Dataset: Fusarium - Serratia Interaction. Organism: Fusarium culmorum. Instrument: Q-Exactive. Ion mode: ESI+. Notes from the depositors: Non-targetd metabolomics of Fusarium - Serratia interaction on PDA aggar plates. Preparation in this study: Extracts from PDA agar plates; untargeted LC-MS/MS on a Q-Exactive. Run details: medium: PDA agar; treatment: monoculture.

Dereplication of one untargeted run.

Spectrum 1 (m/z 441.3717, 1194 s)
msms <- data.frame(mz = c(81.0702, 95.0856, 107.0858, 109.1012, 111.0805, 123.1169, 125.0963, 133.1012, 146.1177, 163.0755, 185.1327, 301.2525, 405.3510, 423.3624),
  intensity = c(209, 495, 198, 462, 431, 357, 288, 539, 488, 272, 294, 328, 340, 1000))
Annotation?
Assigned ions: 423.3624 C30H47O+, 133.1012 C10H13+, 123.1169 C9H15+, 111.0805 C7H11O+, 109.1012 C8H13+, 95.0856 C7H11+. Composition C30H49O2+; not identified further. (p = 0.99).
Chance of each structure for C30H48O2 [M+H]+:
- C=C1C(=CC=C2CCCC3(C)C(C(C)CCCC(O)(CC)CC)=CCC23)CC(O)CC1C, p=0.07
- CCCCCCCCC1CCC2(C=O)C3=CCC4C(C)(CCC(O)C4(C)C)C3=CCC12C, p=0.06
- none of these, p=0.87

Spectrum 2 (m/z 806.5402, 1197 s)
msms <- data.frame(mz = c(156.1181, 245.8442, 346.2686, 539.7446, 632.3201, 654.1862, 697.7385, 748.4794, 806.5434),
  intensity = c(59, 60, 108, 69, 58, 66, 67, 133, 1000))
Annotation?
No annotation.

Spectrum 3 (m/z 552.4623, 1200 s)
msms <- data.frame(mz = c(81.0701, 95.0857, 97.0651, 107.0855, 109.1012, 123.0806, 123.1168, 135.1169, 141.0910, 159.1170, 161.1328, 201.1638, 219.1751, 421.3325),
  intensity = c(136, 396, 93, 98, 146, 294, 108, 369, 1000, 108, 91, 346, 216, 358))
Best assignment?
Peaks explained: 141.0910 C8H13O2+, 95.0857 C7H11+. Ion C33H62NO5+, likely [M+NH4]+ of C33H58O5; structure open. (p = 0.98)
